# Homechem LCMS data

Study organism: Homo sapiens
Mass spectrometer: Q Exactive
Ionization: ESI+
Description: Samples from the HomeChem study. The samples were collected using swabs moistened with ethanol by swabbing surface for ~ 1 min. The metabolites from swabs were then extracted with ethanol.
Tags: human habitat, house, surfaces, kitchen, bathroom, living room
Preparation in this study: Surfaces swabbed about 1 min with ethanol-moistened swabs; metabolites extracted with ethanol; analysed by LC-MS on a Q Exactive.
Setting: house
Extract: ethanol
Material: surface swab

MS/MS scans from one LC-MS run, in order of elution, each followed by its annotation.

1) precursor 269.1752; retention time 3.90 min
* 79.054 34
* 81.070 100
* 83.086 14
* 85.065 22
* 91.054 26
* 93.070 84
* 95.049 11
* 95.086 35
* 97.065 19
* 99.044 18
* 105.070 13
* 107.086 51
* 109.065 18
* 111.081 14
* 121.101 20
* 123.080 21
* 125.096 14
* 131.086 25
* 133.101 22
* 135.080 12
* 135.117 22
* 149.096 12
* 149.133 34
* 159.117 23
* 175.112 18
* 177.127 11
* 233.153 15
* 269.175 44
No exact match. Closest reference: 1-methyl-4-(6-methylhept-5-en-2-yl)-2,3-dioxabicyclo[2.2.2]oct-5-ene, CC(C)=CCCC(C)C12C=CC(C)(CC1)OO2 ([M+H]+ 237.1849), shifted by +31.9898 (+O2). Ion C15H25O4+, neutral C15H24O4. The scaffold is a hypothesis.
Assigned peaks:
269.175: C15H25O4+ (precursor)
233.153: C15H21O2+ (loss of 2 H2O)
159.117: C12H15+ (loss of C3H10O4)
149.133: C11H17+ (loss of C4H8O4)
135.117: C10H15+ (loss of C5H10O4)
135.080: C9H11O+ (loss of C6H14O3)
133.101: C10H13+ (loss of C5H12O4)
131.086: C10H11+ (loss of C5H14O4)
125.096: C8H13O+ (loss of C7H12O3)
123.080: C8H11O+ (loss of C7H14O3)
121.101: C9H13+ (loss of C6H12O4)
111.081: C7H11O+ (loss of C8H14O3)
107.086: C8H11+ (loss of C7H14O4)
105.070: C8H9+ (loss of C7H16O4)
99.044: C5H7O2+ (loss of C10H18O2)
97.065: C6H9O+ (loss of C9H16O3)
95.086: C7H11+ (loss of C8H14O4)
95.049: C6H7O+ (loss of C9H18O3)
93.070: C7H9+ (loss of C8H16O4)
91.054: C7H7+ (loss of C8H18O4)
85.065: C5H9O+ (loss of C10H16O3)
83.086: C6H11+ (loss of C9H14O4)
81.070: C6H9+ (loss of C9H16O4)
79.054: C6H7+ (loss of C9H18O4)

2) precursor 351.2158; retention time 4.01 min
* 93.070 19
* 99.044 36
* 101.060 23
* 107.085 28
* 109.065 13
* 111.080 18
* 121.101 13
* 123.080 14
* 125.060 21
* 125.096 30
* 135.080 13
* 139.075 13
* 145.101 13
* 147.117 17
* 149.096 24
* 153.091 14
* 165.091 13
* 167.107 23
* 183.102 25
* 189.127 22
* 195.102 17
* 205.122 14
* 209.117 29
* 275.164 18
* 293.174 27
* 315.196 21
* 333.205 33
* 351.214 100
Unassigned.

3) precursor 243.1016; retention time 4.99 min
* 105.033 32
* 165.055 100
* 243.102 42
The ion is C15H15O3+. Likely class: Benzene and substituted derivatives.
Assigned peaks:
243.102: C15H15O3+ (precursor)
165.055: C9H9O3+ (loss of C6H6)
105.033: C7H5O+ (loss of C8H10O2)

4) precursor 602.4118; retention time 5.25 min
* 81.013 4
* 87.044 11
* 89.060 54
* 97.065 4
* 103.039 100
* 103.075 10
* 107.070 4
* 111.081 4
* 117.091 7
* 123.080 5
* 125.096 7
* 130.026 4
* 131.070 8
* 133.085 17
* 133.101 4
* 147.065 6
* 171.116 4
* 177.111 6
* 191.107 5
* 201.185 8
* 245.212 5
Ion C28H60NO12+, likely [M+NH4]+ of C28H56O12; structure open.
Chance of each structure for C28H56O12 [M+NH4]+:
CCCCCCCCOCCOCCOCCOCCOCCOCCOCCOCCOCCOCC(=O)O: 43%
CCCCOCCOCCOCCOCCOCCOCCOCCOCCOCCOCC(=O)OC(C)(C)C: 8%
other: 49%
Assigned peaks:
245.212: C14H29O3+
201.185: C12H25O2+
191.107: C12H15O2+
177.111: C8H17O4+
147.065: C6H11O4+
133.101: C10H13+
133.085: C6H13O3+
131.070: C6H11O3+
125.096: C8H13O+
123.080: C8H11O+
117.091: C6H13O2+
111.081: C7H11O+
103.075: C5H11O2+
103.039: C4H7O3+
89.060: C4H9O2+
87.044: C4H7O2+

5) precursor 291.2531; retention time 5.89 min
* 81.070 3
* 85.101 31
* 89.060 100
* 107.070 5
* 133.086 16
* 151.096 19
Ion C16H35O4+, likely [M+H]+ of C16H34O4; structure open.
Chance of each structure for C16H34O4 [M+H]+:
2-[2-(2-decoxyethoxy)ethoxy]ethanol, CCCCCCCCCCOCCOCCOCCO: 30%
2-[2-[2-(8-methylnonoxy)ethoxy]ethoxy]ethanol, CC(C)CCCCCCCOCCOCCOCCO: 16%
2-[2-[2-(7-methylnonoxy)ethoxy]ethoxy]ethanol, CCC(C)CCCCCCOCCOCCOCCO: 6%
2-[2-[2-(3-methylnonoxy)ethoxy]ethoxy]ethanol, CCCCCCC(C)CCOCCOCCOCCO: 6%
other: 42%
Assigned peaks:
151.096: C6H15O4+ (loss of C10H20)
107.070: C4H11O3+ (loss of C12H24O)
85.101: C6H13+

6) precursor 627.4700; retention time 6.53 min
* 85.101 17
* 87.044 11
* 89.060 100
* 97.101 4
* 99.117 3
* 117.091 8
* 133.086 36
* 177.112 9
The ion is C32H67O11+. Likely class: Organooxygen compounds.
Assigned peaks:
177.112: C8H17O4+
133.086: C6H13O3+
117.091: C6H13O2+
97.101: C7H13+
89.060: C4H9O2+
87.044: C4H7O2+
85.101: C6H13+

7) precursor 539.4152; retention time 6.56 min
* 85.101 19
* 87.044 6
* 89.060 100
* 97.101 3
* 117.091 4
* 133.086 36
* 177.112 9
The ion is C28H59O9+.
Assigned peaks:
177.112: C8H17O4+
133.086: C6H13O3+
117.091: C6H13O2+
89.060: C4H9O2+
87.044: C4H7O2+
85.101: C6H13+

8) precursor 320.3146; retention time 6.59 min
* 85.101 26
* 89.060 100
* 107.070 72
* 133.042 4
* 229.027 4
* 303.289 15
Ion C18H42NO3+, likely [M+NH4]+ of C18H38O3; structure open.
Chance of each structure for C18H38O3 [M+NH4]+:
2-(2-tetradecoxyethoxy)ethanol, CCCCCCCCCCCCCCOCCOCCO: 25%
CC(C)CCCCCCCCCCCOCCOCCO (in silico): 4%
other: 71%
Assigned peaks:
303.289: C18H39O3+ (loss of NH3)
107.070: C4H11O3+
85.101: C6H13+

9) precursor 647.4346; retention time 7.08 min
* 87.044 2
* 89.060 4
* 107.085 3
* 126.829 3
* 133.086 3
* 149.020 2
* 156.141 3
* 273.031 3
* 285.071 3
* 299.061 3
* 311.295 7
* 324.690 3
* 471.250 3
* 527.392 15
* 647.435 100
Ion C32H64NaO11+, likely [M+Na]+ of C32H64O11; structure open. This ion alone may not settle the call.
Assigned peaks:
647.435: C32H64NaO11+ (precursor)
527.392: C28H56NaO7+ (loss of C4H8O4)
311.295: C20H39O2+
133.086: C6H13O3+
107.085: C8H11+
89.060: C4H9O2+
87.044: C4H7O2+

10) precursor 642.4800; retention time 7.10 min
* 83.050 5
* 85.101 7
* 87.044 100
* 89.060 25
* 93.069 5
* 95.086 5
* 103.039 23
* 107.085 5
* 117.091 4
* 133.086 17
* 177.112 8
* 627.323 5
Ion C32H68NO11+, likely [M+NH4]+ of C32H64O11; structure open.
Chance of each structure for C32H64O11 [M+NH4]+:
CCCCCCCCCCCCOCCOCCOCCOCCOCCOCCOCCOCCOCCOC(C)=O: 44%
CCCCCCCCCCCCOCCOCCOCCOCCOCCOCCOCCOCCOCCC(=O)OC: 4%
other: 52%
Assigned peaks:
177.112: C8H17O4+
133.086: C6H13O3+
117.091: C6H13O2+
107.085: C8H11+
103.039: C4H7O3+
95.086: C7H11+
93.069: C7H9+
89.060: C4H9O2+
87.044: C4H7O2+
85.101: C6H13+
83.050: C5H7O+

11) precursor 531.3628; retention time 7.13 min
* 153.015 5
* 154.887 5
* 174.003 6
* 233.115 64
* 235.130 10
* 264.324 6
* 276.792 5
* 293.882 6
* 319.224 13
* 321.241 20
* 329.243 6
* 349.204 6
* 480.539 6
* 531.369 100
Unassigned.

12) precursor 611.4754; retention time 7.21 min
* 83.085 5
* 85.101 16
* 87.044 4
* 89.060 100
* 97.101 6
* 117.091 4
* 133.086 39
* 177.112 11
The ion is C32H67O10+.
Assigned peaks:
177.112: C8H17O4+
133.086: C6H13O3+
117.091: C6H13O2+
97.101: C7H13+
89.060: C4H9O2+
87.044: C4H7O2+
85.101: C6H13+
83.085: C6H11+

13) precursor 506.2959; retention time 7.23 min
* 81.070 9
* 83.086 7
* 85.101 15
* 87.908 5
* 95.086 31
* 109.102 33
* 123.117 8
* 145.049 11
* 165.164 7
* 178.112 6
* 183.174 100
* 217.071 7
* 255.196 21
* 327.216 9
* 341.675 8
Ion C24H44NO10+, likely [M+NH4]+ of C24H40O10; structure open.
Chance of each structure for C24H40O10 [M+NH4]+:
CCCCCCCCCCCC(=O)OC(C)C(=O)OC(C)C(=O)OC(C)C(=O)OC(C)C(=O)O (in silico): 16%
other: 84%
Assigned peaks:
327.216: C18H31O5+ (loss of C6H13NO5)
255.196: C15H27O3+
217.071: C9H13O6+
183.174: C12H23O+
165.164: C12H21+
145.049: C6H9O4+
123.117: C9H15+
109.102: C8H13+
95.086: C7H11+
85.101: C6H13+
83.086: C6H11+
81.070: C6H9+

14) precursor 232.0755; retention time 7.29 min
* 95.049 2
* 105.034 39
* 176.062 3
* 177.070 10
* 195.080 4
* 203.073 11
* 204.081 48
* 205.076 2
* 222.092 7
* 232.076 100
The ion is C16H10NO+.
Assigned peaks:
232.076: C16H10NO+ (precursor)
204.081: C15H10N+ (loss of CO)
203.073: C15H9N+•
177.070: C14H9+ (loss of C2HNO)
105.034: C7H5O+ (loss of C9H5N)

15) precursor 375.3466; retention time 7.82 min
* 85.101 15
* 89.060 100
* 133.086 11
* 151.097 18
The ion is C22H47O4+.
Assigned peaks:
151.097: C6H15O4+
85.101: C6H13+

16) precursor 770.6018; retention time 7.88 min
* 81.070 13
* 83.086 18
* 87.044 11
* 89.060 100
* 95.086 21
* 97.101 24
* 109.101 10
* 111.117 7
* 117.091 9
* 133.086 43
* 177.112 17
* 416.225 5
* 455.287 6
Ion C40H84NO12+, likely [M+NH4]+ of C40H80O12; structure open.
Chance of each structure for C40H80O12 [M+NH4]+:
CCCCCCCCC=CCCCCCCCCOCCOCCOCCOCCOCCOCCOCCOCCOCCOCCOCCO (in silico): 20%
other: 80%
Assigned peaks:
177.112: C8H17O4+
133.086: C6H13O3+
117.091: C6H13O2+
111.117: C8H15+
109.101: C8H13+
97.101: C7H13+
95.086: C7H11+
89.060: C4H9O2+
87.044: C4H7O2+
83.086: C6H11+
81.070: C6H9+

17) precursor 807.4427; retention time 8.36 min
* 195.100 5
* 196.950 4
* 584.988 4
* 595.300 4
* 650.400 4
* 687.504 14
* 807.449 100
Not annotated.

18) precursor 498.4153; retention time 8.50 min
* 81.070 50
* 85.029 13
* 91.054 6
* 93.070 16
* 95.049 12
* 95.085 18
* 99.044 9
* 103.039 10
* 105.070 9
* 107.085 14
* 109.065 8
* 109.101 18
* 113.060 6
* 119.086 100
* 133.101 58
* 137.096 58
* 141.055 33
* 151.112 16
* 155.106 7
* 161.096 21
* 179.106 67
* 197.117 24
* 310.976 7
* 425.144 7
Best ion formula, uncertain: C29H56NO5+.
Assigned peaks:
197.117: C11H17O3+
179.106: C11H15O2+
161.096: C11H13O+
155.106: C9H15O2+
151.112: C10H15O+
141.055: C7H9O3+
137.096: C9H13O+
133.101: C10H13+
119.086: C9H11+
113.060: C6H9O2+
109.101: C8H13+
109.065: C7H9O+
107.085: C8H11+
105.070: C8H9+
103.039: C4H7O3+
99.044: C5H7O2+
95.085: C7H11+
95.049: C6H7O+
93.070: C7H9+
91.054: C7H7+
85.029: C4H5O2+
81.070: C6H9+

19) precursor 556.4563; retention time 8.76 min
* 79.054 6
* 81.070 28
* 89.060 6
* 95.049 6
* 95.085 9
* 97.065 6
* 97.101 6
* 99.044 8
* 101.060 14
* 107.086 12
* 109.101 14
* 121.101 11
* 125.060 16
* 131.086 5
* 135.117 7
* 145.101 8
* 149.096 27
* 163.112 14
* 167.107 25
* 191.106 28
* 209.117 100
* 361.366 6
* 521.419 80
Ion C32H62NO6+, likely [M+NH4]+ of C32H58O6; structure open.
Assigned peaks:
521.419: C32H57O5+ (loss of H2O + NH3)
209.117: C12H17O3+
191.106: C12H15O2+
167.107: C10H15O2+
163.112: C11H15O+
149.096: C10H13O+
145.101: C11H13+
135.117: C10H15+
131.086: C10H11+
125.060: C7H9O2+
121.101: C9H13+
109.101: C8H13+
107.086: C8H11+
101.060: C5H9O2+
99.044: C5H7O2+
97.101: C7H13+
97.065: C6H9O+
95.085: C7H11+
95.049: C6H7O+
81.070: C6H9+
79.054: C6H7+

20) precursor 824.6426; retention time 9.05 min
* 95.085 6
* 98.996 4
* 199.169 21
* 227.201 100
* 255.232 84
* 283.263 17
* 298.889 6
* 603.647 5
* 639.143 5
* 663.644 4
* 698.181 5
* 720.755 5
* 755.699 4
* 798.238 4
Ion C44H90NO12+, likely [M+NH4]+ of C44H86O12; structure open. Likely class: Glycerolipids.
Chance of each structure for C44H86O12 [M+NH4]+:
CCCCCCCCCCCCCC(=O)OCCOCCOCCOCCOCCOCCOCCOCCOCCOC(=O)CCCCCCCCCCC (in silico): 21%
other: 79%
Assigned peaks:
283.263: C18H35O2+
255.232: C16H31O2+
227.201: C14H27O2+
199.169: C12H23O2+
95.085: C7H11+
